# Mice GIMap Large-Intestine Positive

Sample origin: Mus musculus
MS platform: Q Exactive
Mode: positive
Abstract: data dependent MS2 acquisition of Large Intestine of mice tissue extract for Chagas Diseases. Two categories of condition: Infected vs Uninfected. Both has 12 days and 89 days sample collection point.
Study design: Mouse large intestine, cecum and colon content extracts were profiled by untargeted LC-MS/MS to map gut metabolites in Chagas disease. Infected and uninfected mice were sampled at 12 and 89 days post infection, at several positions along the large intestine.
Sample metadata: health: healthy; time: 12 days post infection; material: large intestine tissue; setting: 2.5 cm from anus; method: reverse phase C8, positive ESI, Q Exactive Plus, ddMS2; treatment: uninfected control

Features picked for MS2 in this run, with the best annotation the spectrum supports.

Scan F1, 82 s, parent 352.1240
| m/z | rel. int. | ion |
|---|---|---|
| 60.0447 | 29 | C2H6NO+ |
| 68.0496 | 17 | C4H6N+ |
| 70.0653 | 7 |  |
| 84.0444 | 20 | C4H6NO+ |
| 95.0492 | 7 | C6H7O+ |
| 96.0447 | 7 | C5H6NO+ |
| 108.0445 | 7 | C6H6NO+ |
| 112.0393 | 14 | C5H6NO2+ |
| 120.0446 | 6 | C7H6NO+ |
| 120.0812 | 8 |  |
| 121.0284 | 59 | C7H5O2+ |
| 122.0599 | 7 | C7H8NO+ |
| 123.0441 | 17 | C7H7O2+ |
| 150.0552 | 8 | C8H8NO2+ |
| 151.0393 | 19 | C8H7O3+ |
| 167.0342 | 27 | C8H7O4+ |
| 179.0344 | 16 | C9H7O4+ |
| 196.0618 | 6 |  |
| 197.0443 | 31 |  |
| 214.0712 | 6 | C9H12NO5+ |
| 274.0924 | 100 | C11H16NO7+ (C2H6O3 lost) |
| 334.1129 | 21 | C13H20NO9+ (H2O lost) |
ID: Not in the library, but it fragments like Aceneuramic acid (CC(=O)NC(C(O)CC(=O)C(=O)O)C(O)C(O)C(O)CO) offset by +42.0106 = +C2H2O. (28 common, 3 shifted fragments) Ion C13H22NO10+, neutral C13H21NO10. The scaffold is a hypothesis.

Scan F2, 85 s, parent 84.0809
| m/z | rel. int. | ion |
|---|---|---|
| 55.0546 | 2 | C4H7+ (CH3N lost) |
| 56.0499 | 38 | C3H6N+ (C2H4 lost) |
| 56.9651 | 1 |  |
| 67.0544 | 2 |  |
| 84.0808 | 100 | precursor |
ID: Ion formula C5H10N+; adduct and structure open. Possibly formed in the source.

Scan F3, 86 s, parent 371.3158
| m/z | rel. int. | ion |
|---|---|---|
| 55.0546 | 33 | C4H7+ |
| 57.0702 | 29 | C4H9+ |
| 59.0495 | 4 |  |
| 71.0857 | 33 | C5H11+ |
| 73.0468 | 10 |  |
| 83.0492 | 21 | C5H7O+ |
| 91.0576 | 11 |  |
| 95.0858 | 4 |  |
| 101.0598 | 95 | C5H9O2+ |
| 111.0441 | 92 | C6H7O2+ |
| 129.0547 | 100 | C6H9O3+ |
| 147.0652 | 67 | C6H11O4+ |
| 268.9784 | 4 |  |
| 285.0108 | 6 |  |
| 355.0699 | 6 |  |
ID: Level 2: Di(2-ethylhexyl) adipate | C22H42O4 | [M+H]+ | CCCCC(CC)COC(=O)CCCCC(=O)OCC(CC)CCCC A positional isomer or stereoisomer could give the same spectrum.

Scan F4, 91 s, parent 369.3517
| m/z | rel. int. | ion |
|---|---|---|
| 55.0546 | 12 | C4H7+ |
| 57.0702 | 11 | C4H9+ |
| 67.0544 | 20 | C5H7+ |
| 69.0700 | 19 | C5H9+ |
| 79.0543 | 12 | C6H7+ |
| 81.0700 | 39 | C6H9+ |
| 83.0856 | 16 | C6H11+ |
| 93.0699 | 18 | C7H9+ |
| 95.0856 | 41 | C7H11+ |
| 105.0699 | 22 | C8H9+ |
| 107.0856 | 17 | C8H11+ |
| 109.1012 | 35 | C8H13+ |
| 119.0856 | 19 | C9H11+ |
| 121.1012 | 13 | C9H13+ |
| 123.1169 | 12 | C9H15+ |
| 133.1013 | 14 | C10H13+ |
| 135.1169 | 30 | C10H15+ |
| 147.1169 | 43 | C11H15+ |
| 149.1326 | 12 | C11H17+ |
| 161.1325 | 36 | C12H17+ |
| 175.1482 | 14 | C13H19+ |
| 369.3514 | 100 | precursor |
ID: Ion formula C27H45+; adduct and structure open.

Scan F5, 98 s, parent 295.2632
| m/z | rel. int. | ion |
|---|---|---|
| 55.0546 | 70 | C4H7+ |
| 57.0702 | 36 | C4H9+ |
| 67.0544 | 68 | C5H7+ |
| 69.0700 | 87 | C5H9+ |
| 79.0543 | 29 | C6H7+ |
| 81.0699 | 100 | C6H9+ |
| 83.0855 | 62 | C6H11+ |
| 91.0542 | 33 | C7H7+ |
| 93.0700 | 41 | C7H9+ |
| 95.0856 | 77 | C7H11+ |
| 97.1013 | 47 | C7H13+ |
| 105.0700 | 28 | C8H9+ |
| 107.0857 | 28 | C8H11+ |
| 109.1013 | 48 | C8H13+ |
| 119.0858 | 23 | C9H11+ |
| 121.1011 | 34 | C9H13+ |
| 133.1015 | 33 | C10H13+ |
| 135.1170 | 27 | C10H15+ |
| 147.1169 | 23 | C11H15+ |
| 245.2268 | 73 | C18H29+ (CH6O2 lost) |
| 259.1432 | 38 |  |
| 263.2373 | 68 | C18H31O+ (CH4O lost) |
ID: C19H36O3, seen as [M+H-H2O]+: FA 18:1;O methyl ester.

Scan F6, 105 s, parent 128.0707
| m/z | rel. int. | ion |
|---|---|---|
| 54.0342 | 2 |  |
| 55.0546 | 17 | C4H7+ (C2H3NO2 lost) |
| 57.0451 | 25 |  |
| 58.0654 | 2 |  |
| 70.0652 | 3 |  |
| 72.0444 | 2 |  |
| 82.0369 | 2 |  |
| 82.0652 | 100 | C5H8N+ (CH2O2 lost) |
| 83.0493 | 2 |  |
| 86.0060 | 2 |  |
| 86.0601 | 7 | C4H8NO+ (C2H2O lost) |
| 100.0757 | 15 | C5H10NO+ (CO lost) |
| 110.0318 | 3 |  |
| 110.0601 | 6 | C6H8NO+ (H2O lost) |
| 128.0707 | 63 | precursor |
ID: Ion formula C6H10NO2+; adduct and structure open.

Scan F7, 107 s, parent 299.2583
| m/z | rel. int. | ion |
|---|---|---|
| 55.0546 | 66 | C4H7+ |
| 57.0702 | 100 | C4H9+ |
| 67.0544 | 47 | C5H7+ |
| 69.0701 | 65 | C5H9+ |
| 71.0857 | 59 | C5H11+ |
| 79.0542 | 27 | C6H7+ |
| 81.0700 | 94 | C6H9+ |
| 83.0857 | 59 | C6H11+ |
| 85.0649 | 14 | C5H9O+ |
| 85.1011 | 27 | C6H13+ |
| 93.0700 | 13 | C7H9+ |
| 95.0856 | 85 | C7H11+ |
| 97.1013 | 59 | C7H13+ |
| 105.0700 | 14 | C8H9+ |
| 107.0854 | 14 | C8H11+ |
| 109.1015 | 44 | C8H13+ |
| 111.1167 | 23 | C8H15+ |
| 123.1167 | 28 | C9H15+ |
| 133.1014 | 24 | C10H13+ |
| 136.0620 | 54 |  |
| 263.2373 | 30 | C18H31O+ (2 H2O lost) |
| 299.2599 | 26 | precursor |
ID: Ion formula C18H35O3+; adduct and structure open.

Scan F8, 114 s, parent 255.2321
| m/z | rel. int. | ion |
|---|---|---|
| 55.0546 | 75 | C4H7+ |
| 57.0703 | 89 | C4H9+ |
| 67.0545 | 50 | C5H7+ |
| 69.0701 | 100 | C5H9+ |
| 71.0857 | 45 | C5H11+ |
| 73.0286 | 35 | C3H5O2+ |
| 79.0544 | 31 | C6H7+ |
| 81.0700 | 81 | C6H9+ |
| 83.0856 | 71 | C6H11+ |
| 85.1014 | 25 | C6H13+ |
| 93.0700 | 48 | C7H9+ |
| 95.0856 | 67 | C7H11+ |
| 97.0649 | 25 | C6H9O+ |
| 97.1014 | 59 | C7H13+ |
| 107.0856 | 39 | C8H11+ |
| 109.1014 | 34 | C8H13+ |
| 121.1013 | 38 | C9H13+ |
| 135.1169 | 45 | C10H15+ |
| 149.1328 | 37 |  |
| 219.2110 | 60 | C16H27+ (2 H2O lost) |
| 237.2215 | 31 | C16H29O+ (H2O lost) |
| 255.2334 | 31 | precursor |
ID: Ion formula C16H31O2+; adduct and structure open.

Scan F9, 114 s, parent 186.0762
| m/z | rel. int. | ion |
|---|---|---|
| 60.0446 | 14 | C2H6NO+ |
| 70.0653 | 29 | C4H8N+ |
| 84.0445 | 76 | C4H6NO+ |
| 84.0810 | 28 | C5H10N+ |
| 84.9600 | 16 |  |
| 85.0284 | 21 | C4H5O2+ |
| 96.0445 | 21 | C5H6NO+ (C3H6O3 lost) |
| 98.0602 | 37 | C5H8NO+ (C3H4O3 lost) |
| 112.0758 | 29 | C6H10NO+ (C2H2O3 lost) |
| 112.1119 | 14 |  |
| 113.9636 | 20 |  |
| 114.0552 | 25 | C5H8NO2+ (C3H4O2 lost) |
| 126.0551 | 100 | C6H8NO2+ (C2H4O2 lost) |
| 138.0551 | 28 | C7H8NO2+ (CH4O2 lost) |
| 140.0708 | 65 | C7H10NO2+ (CH2O2 lost) |
| 140.1071 | 27 |  |
| 140.1436 | 26 |  |
| 144.0658 | 38 | C6H10NO3+ (C2H2O lost) |
| 168.0657 | 20 | C8H10NO3+ (H2O lost) |
| 168.1025 | 16 |  |
| 169.0609 | 14 |  |
| 186.0764 | 42 | precursor |
ID: Ion formula C8H12NO4+; adduct and structure open.
Possible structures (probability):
CC(=O)NC1C2OCC(O2)C(O)C1O as [M+H-H2O]+, p=0.08
N-Acetyl-D-Mannosamine, CC(=O)NC(C=O)C(O)C(O)C(O)CO as [M+H-2H2O]+, p=0.03
something else, p=0.89

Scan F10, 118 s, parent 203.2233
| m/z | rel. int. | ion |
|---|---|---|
| 58.0655 | 12 | C3H8N+ |
| 72.0809 | 7 | C4H10N+ |
| 84.0809 | 28 | C5H10N+ |
| 86.0965 | 4 |  |
| 112.1122 | 100 |  |
| 129.1387 | 80 | C7H17N2+ (C3H10N2 lost) |
| 203.2233 | 17 | precursor |
ID: [M+H]+, C10H26N4, NCCCNCCCCNCCCN, Spermine [level 2]

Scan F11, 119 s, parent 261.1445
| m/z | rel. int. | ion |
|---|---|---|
| 56.0498 | 4 | C3H6N+ |
| 69.0700 | 4 |  |
| 70.0652 | 6 |  |
| 84.0445 | 65 | C4H6NO+ |
| 86.0965 | 100 | C5H12N+ |
| 107.0858 | 4 |  |
| 120.0808 | 5 |  |
| 130.0502 | 14 | C5H8NO3+ |
| 132.1021 | 62 | C6H14NO2+ |
| 142.0501 | 5 | C6H8NO3+ |
| 169.0863 | 3 | C9H13O3+ (C2H8N2O2 lost) |
| 198.1134 | 12 | C10H16NO3+ (CH5NO2 lost) |
| 244.1175 | 10 | C11H18NO5+ (NH3 lost) |
| 261.1457 | 20 | precursor |
ID: Putatively gamma-Glutamylleucine (C11H20N2O5, [M+H]+): CC(C)CC(N=C(O)CCC(N)C(=O)O)C(=O)O Regioisomers cannot be ruled out by MS2.

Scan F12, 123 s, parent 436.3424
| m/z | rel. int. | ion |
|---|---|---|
| 57.0703 | 15 | C4H9+ |
| 60.0449 | 2 |  |
| 70.0653 | 12 |  |
| 71.0857 | 17 | C5H11+ |
| 84.0444 | 8 |  |
| 84.0808 | 10 |  |
| 110.0710 | 4 |  |
| 129.1017 | 4 |  |
| 149.0235 | 100 | C8H5O3+ |
| 167.0339 | 16 | C8H7O4+ |
| 228.0184 | 2 |  |
ID: Likely formula C26H42O4 ([M+NH4]+, ion C26H46NO4+).

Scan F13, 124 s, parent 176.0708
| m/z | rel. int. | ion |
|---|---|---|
| 70.0652 | 2 |  |
| 78.9971 | 5 |  |
| 84.0446 | 3 |  |
| 97.0078 | 5 |  |
| 103.0544 | 3 |  |
| 106.0653 | 5 | C7H8N+ (C3H2O2 lost) |
| 106.9921 | 16 |  |
| 120.0808 | 7 | C8H10N+ (C2O2 lost) |
| 125.0027 | 12 |  |
| 130.0653 | 11 | C9H8N+ (CH2O2 lost) |
| 131.0495 | 2 |  |
| 133.0525 | 7 |  |
| 134.0602 | 100 | C8H8NO+ (C2H2O lost) |
| 135.0034 | 3 |  |
| 146.0602 | 14 | C9H8NO+ (CH2O lost) |
| 147.0681 | 19 | C9H9NO+• |
| 148.0758 | 30 | C9H10NO+ (CO lost) |
| 153.0143 | 2 |  |
| 158.0029 | 6 |  |
| 176.0707 | 38 | precursor |
ID: Ion formula C10H10NO2+; adduct and structure open. Class: Indoles and derivatives.

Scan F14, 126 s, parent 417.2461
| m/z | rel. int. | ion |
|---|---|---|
| 60.0447 | 10 | C2H6NO+ |
| 60.0560 | 7 |  |
| 69.0701 | 7 | C5H9+ |
| 70.0653 | 34 | C4H8N+ |
| 72.0809 | 4 | C4H10N+ |
| 84.0446 | 3 |  |
| 84.0809 | 5 | C5H10N+ |
| 86.0965 | 100 | C5H12N+ |
| 102.0552 | 3 |  |
| 110.0714 | 3 |  |
| 112.0870 | 5 | C5H10N3+ |
| 115.0867 | 4 | C5H11N2O+ |
| 116.0707 | 11 | C5H10NO2+ |
| 129.1024 | 3 |  |
| 130.0975 | 4 |  |
| 156.1133 | 7 | C7H14N3O+ |
| 158.0926 | 10 | C6H12N3O2+ |
| 173.1285 | 3 |  |
| 175.1192 | 20 | C6H15N4O2+ |
| 197.1286 | 2 |  |
| 271.1768 | 5 | C12H23N4O3+ |
| 417.2460 | 98 | precursor |
ID: Likely formula C17H32N6O6 ([M+H]+, ion C17H33N6O6+). Class: Polypeptides.

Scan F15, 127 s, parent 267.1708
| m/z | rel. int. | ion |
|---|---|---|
| 55.0546 | 7 | C4H7+ |
| 57.0702 | 5 | C4H9+ |
| 60.0446 | 3 |  |
| 67.0543 | 4 | C5H7+ |
| 69.0700 | 3 |  |
| 70.0653 | 31 | C4H8N+ |
| 72.0809 | 79 | C4H10N+ |
| 74.0601 | 3 |  |
| 81.0701 | 6 | C6H9+ |
| 84.0446 | 7 | C4H6NO+ |
| 84.0809 | 20 | C5H10N+ |
| 86.0965 | 10 | C5H12N+ |
| 95.0857 | 6 | C7H11+ |
| 110.0712 | 4 |  |
| 116.0705 | 4 |  |
| 120.0446 | 10 | C7H6NO+ |
| 120.0809 | 9 | C8H10N+ |
| 129.1023 | 7 | C6H13N2O+ |
| 137.0599 | 100 | C8H9O2+ |
| 179.0704 | 16 | C10H11O3+ (C4H12N2 lost) |
| 250.1440 | 59 | C14H20NO3+ (NH3 lost) |
| 267.1705 | 77 | precursor |
ID: Ion formula C14H23N2O3+; adduct and structure open.

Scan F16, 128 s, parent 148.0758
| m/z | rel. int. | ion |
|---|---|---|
| 56.0498 | 4 | C3H6N+ (C6H4O lost) |
| 64.9275 | 9 |  |
| 79.0543 | 1 |  |
| 84.0445 | 47 | C4H6NO+ (C5H4 lost) |
| 84.0811 | 2 |  |
| 92.0498 | 4 | C6H6N+ (C3H4O lost) |
| 93.0699 | 2 | C7H9+ (C2HNO lost) |
| 102.0551 | 13 |  |
| 103.0543 | 15 | C8H7+ (CH3NO lost) |
| 105.0701 | 1 |  |
| 105.9538 | 2 |  |
| 120.0445 | 3 | C7H6NO+ (C2H4 lost) |
| 120.0809 | 19 | C8H10N+ (CO lost) |
| 123.9645 | 9 |  |
| 124.9681 | 6 |  |
| 130.0287 | 3 |  |
| 130.0502 | 9 |  |
| 130.0650 | 6 | C9H8N+ (H2O lost) |
| 131.0493 | 7 | C9H7O+ (NH3 lost) |
| 133.0523 | 15 | C8H7NO+• |
| 146.0605 | 1 |  |
| 148.0758 | 100 | precursor |
ID: Ion formula C9H10NO+; adduct and structure open.

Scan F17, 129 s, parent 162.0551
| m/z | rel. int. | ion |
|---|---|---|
| 56.0498 | 1 |  |
| 60.0811 | 1 |  |
| 79.9489 | 2 |  |
| 84.0445 | 5 |  |
| 84.9597 | 1 |  |
| 89.0385 | 1 | C7H5+ (C2H3NO2 lost) |
| 91.0542 | 1 | C7H7+ (C2HNO2 lost) |
| 102.0914 | 1 |  |
| 103.0391 | 2 |  |
| 106.0653 | 2 | C7H8N+ (C2O2 lost) |
| 107.0492 | 1 | C7H7O+ (C2HNO lost) |
| 115.9702 | 2 |  |
| 116.0495 | 14 | C8H6N+ (CH2O2 lost) |
| 116.0707 | 3 |  |
| 120.0443 | 1 | C7H6NO+ (C2H2O lost) |
| 130.0501 | 1 |  |
| 131.0019 | 1 |  |
| 134.0601 | 15 | C8H8NO+ (CO lost) |
| 138.9861 | 5 |  |
| 144.0445 | 14 | C9H6NO+ (H2O lost) |
| 149.0124 | 1 |  |
| 162.0550 | 100 | precursor |
ID: Likely formula C9H7NO2 ([M+H]+, ion C9H8NO2+).

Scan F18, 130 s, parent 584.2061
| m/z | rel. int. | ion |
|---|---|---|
| 70.0653 | 17 | C4H8N+ |
| 71.0605 | 9 | C3H7N2+ |
| 77.0056 | 10 | C2H5OS+ |
| 84.0444 | 8 | C4H6NO+ |
| 85.0397 | 7 | C3H5N2O+ |
| 118.0322 | 28 | C4H8NOS+ |
| 130.0324 | 9 | C5H8NOS+ |
| 130.0498 | 8 | C5H8NO3+ |
| 131.0453 | 13 | C4H7N2O3+ |
| 147.0587 | 53 | C5H11N2OS+ |
| 149.0744 | 25 | C5H13N2OS+ |
| 155.0815 | 6 | C7H11N2O2+ |
| 177.0330 | 26 |  |
| 181.0465 | 7 |  |
| 185.0381 | 15 |  |
| 231.0436 | 35 |  |
| 288.0651 | 6 |  |
| 325.1001 | 100 |  |
| 436.1318 | 8 |  |
| 437.1537 | 7 | C16H29N4O6S2+ |
| 454.1428 | 28 | C15H28N5O7S2+ |
| 566.1952 | 6 | C21H36N5O9S2+ (H2O lost) |
ID: Likely formula C21H37N5O10S2 ([M+H]+, ion C21H38N5O10S2+).
Possible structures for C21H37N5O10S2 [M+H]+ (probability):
CC(C)(CO)C(O)C(=O)NCCC(=O)NCCSSCC(NC(=O)CCC(N)C(=O)O)C(=O)NCC(=O)O (in silico), p=0.23
something else, p=0.77

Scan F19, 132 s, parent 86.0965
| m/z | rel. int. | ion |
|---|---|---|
| 53.0026 | 1 |  |
| 56.0498 | 1 | C3H6N+ (C2H6 lost) |
| 57.0576 | 2 |  |
| 58.0655 | 3 | C3H8N+ (C2H4 lost) |
| 67.0544 | 1 |  |
| 68.0496 | 2 |  |
| 69.0336 | 7 |  |
| 69.0700 | 13 | C5H9+ (NH3 lost) |
| 71.0731 | 1 |  |
| 86.0965 | 100 | precursor |
ID: Ion formula C5H12N+; adduct and structure open. Possibly formed in the source.

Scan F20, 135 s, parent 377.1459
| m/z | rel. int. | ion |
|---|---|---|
| 53.0390 | 2 | C4H5+ |
| 57.0338 | 7 | C3H5O+ |
| 61.0287 | 4 | C2H5O2+ |
| 69.0336 | 16 | C4H5O+ |
| 70.0652 | 5 |  |
| 71.0128 | 2 | C3H3O2+ |
| 71.0492 | 4 | C4H7O+ |
| 73.0285 | 2 | C3H5O2+ |
| 75.0441 | 3 | C3H7O2+ |
| 81.0335 | 4 | C5H5O+ |
| 84.0808 | 2 |  |
| 86.0964 | 4 |  |
| 99.0441 | 5 | C5H7O2+ |
| 145.0760 | 2 |  |
| 172.0869 | 31 | C10H10N3+ |
| 198.0662 | 7 | C11H8N3O+ |
| 200.0817 | 5 | C11H10N3O+ |
| 216.0768 | 18 | C11H10N3O2+ |
| 243.0876 | 73 | C12H11N4O2+ |
| 359.1350 | 3 | C17H19N4O5+ (H2O lost) |
| 377.1453 | 100 | precursor |
ID: [M+H]+, C17H20N4O6, Cc1cc2nc3c(=O)[nH]c(=O)nc-3n(CC(O)C(O)C(O)CO)c2cc1C, Riboflavin [level 2]

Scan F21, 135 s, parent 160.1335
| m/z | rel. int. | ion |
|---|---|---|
| 55.0546 | 9 | C4H7+ |
| 56.9425 | 4 |  |
| 69.0700 | 11 | C5H9+ (C3H9NO2 lost) |
| 72.0809 | 4 | C4H10N+ (C4H8O2 lost) |
| 72.9371 | 4 |  |
| 86.0965 | 7 | C5H12N+ (C3H6O2 lost) |
| 90.9478 | 3 |  |
| 97.1012 | 7 | C7H13+ (CH5NO2 lost) |
| 100.0758 | 4 | C5H10NO+ (C3H8O lost) |
| 113.9638 | 12 |  |
| 114.0370 | 2 |  |
| 114.0915 | 8 | C6H12NO+ (C2H6O lost) |
| 114.1278 | 100 | C7H16N+ (CH2O2 lost) |
| 118.0652 | 9 |  |
| 132.0808 | 3 |  |
| 160.1331 | 6 | precursor |
ID: Ion formula C8H18NO2+; adduct and structure open.

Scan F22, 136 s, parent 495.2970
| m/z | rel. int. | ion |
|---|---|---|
| 56.0498 | 8 | C3H6N+ |
| 58.0655 | 7 | C3H8N+ |
| 70.0653 | 30 | C4H8N+ |
| 72.0809 | 14 | C4H10N+ |
| 84.0808 | 45 | C5H10N+ |
| 86.0965 | 13 | C5H12N+ |
| 98.0965 | 8 | C6H12N+ |
| 100.0758 | 25 | C5H10NO+ |
| 112.1121 | 33 | C7H14N+ |
| 113.0710 | 7 | C5H9N2O+ |
| 120.0808 | 6 | C8H10N+ |
| 129.1023 | 8 | C6H13N2O+ |
| 129.1387 | 6 | C7H17N2+ |
| 155.1180 | 20 | C8H15N2O+ |
| 213.0910 | 8 | C14H13O2+ |
| 225.0911 | 30 | C15H13O2+ |
| 253.0861 | 12 | C16H13O3+ |
| 271.0967 | 9 | C16H15O4+ |
| 421.2125 | 8 | C25H29N2O4+ (C3H10N2 lost) |
| 466.2701 | 8 | C27H36N3O4+ (CH3N lost) |
| 478.2701 | 7 | C28H36N3O4+ (NH3 lost) |
| 495.2971 | 100 | precursor |
ID: Likely formula C28H38N4O4 ([M+H]+, ion C28H39N4O4+).
Possible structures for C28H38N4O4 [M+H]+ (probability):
O=C1CC2NCCCNCCCCN(CCCN1)C(=O)CCc1ccc(O)c(c1)Oc1ccc2cc1 (in silico), p=0.17
O=C1CC2NCCCNCCCCN(CCCN1)C(=O)C(Cc1ccc(O)cc1)c1cc2ccc1O (in silico), p=0.03
something else, p=0.80

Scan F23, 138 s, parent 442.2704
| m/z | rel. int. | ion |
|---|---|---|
| 58.0654 | 3 |  |
| 70.0652 | 6 | C4H8N+ |
| 72.0808 | 77 | C4H10N+ |
| 84.0808 | 5 | C5H10N+ |
| 86.0964 | 3 |  |
| 100.0757 | 6 | C5H10NO+ |
| 107.0491 | 84 | C7H7O+ |
| 112.1121 | 6 | C7H14N+ |
| 121.0647 | 3 |  |
| 149.0598 | 9 | C9H9O2+ |
| 205.1336 | 20 | C12H17N2O+ |
| 206.1176 | 100 | C12H16NO2+ |
| 220.1333 | 7 | C13H18NO2+ |
| 276.2073 | 6 | C16H26N3O+ |
| 277.1910 | 6 | C16H25N2O2+ |
| 294.2177 | 5 | C16H28N3O2+ |
| 425.2434 | 6 | C25H33N2O4+ (NH3 lost) |
| 442.2700 | 89 | precursor |
ID: Likely formula C25H35N3O4 ([M+H]+, ion C25H36N3O4+). Class: Phenols.
Possible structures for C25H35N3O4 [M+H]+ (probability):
NCCCCN(CCCNC(=O)CCc1ccc(O)cc1)C(=O)CCc1ccc(O)cc1 (in silico), p=0.17
O=C(CCc1ccc(O)cc1)NCCCCNCCCNC(=O)CCc1ccc(O)cc1 (in silico), p=0.03
something else, p=0.80

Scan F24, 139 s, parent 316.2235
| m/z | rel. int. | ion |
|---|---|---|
| 69.0700 | 5 | C5H9+ |
| 70.0653 | 2 |  |
| 86.0059 | 3 |  |
| 86.0965 | 100 | C5H12N+ |
| 132.0115 | 7 |  |
| 132.1020 | 7 | C6H14NO2+ |
| 157.1337 | 47 | C8H17N2O+ |
| 185.1287 | 29 | C9H17N2O2+ |
| 203.1391 | 7 | C9H19N2O3+ |
ID: Likely formula C15H29N3O4 ([M+H]+, ion C15H30N3O4+).
Possible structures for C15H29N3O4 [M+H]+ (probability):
Ala-Ile-Ile, CCC(C)C(NC(=O)C(NC(=O)C(C)N)C(C)CC)C(=O)O, p=0.08
Ala-Ile-Leu, CCC(C)C(NC(=O)C(C)N)C(=O)NC(CC(C)C)C(=O)O, p=0.06
Ala-Leu-Ile, CCC(C)C(NC(=O)C(CC(C)C)NC(=O)C(C)N)C(=O)O, p=0.05
Ala-Leu-Leu, CC(C)CC(NC(=O)C(CC(C)C)NC(=O)C(C)N)C(=O)O, p=0.03
something else, p=0.78

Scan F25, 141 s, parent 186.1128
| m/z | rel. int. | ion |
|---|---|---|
| 56.0499 | 2 |  |
| 57.0338 | 3 |  |
| 68.0496 | 4 | C4H6N+ |
| 69.0700 | 6 | C5H9+ |
| 70.0289 | 9 | C3H4NO+ |
| 70.0652 | 2 |  |
| 72.0445 | 9 | C3H6NO+ |
| 73.0649 | 3 |  |
| 74.0237 | 3 |  |
| 80.0496 | 11 | C5H6N+ |
| 84.0444 | 15 | C4H6NO+ |
| 84.0808 | 21 | C5H10N+ |
| 86.0965 | 9 | C5H12N+ |
| 95.0856 | 2 |  |
| 98.0601 | 6 | C5H8NO+ (C4H8O2 lost) |
| 112.1121 | 6 | C7H14N+ (C2H2O3 lost) |
| 122.0965 | 17 | C8H12N+ (CH2O2 + H2O lost) |
| 126.0551 | 5 | C6H8NO2+ (C3H8O lost) |
| 140.0714 | 2 |  |
| 140.1071 | 100 | C8H14NO+ (CH2O2 lost) |
| 140.1429 | 3 |  |
| 186.1127 | 58 | precursor |
ID: Ion formula C9H16NO3+; adduct and structure open.
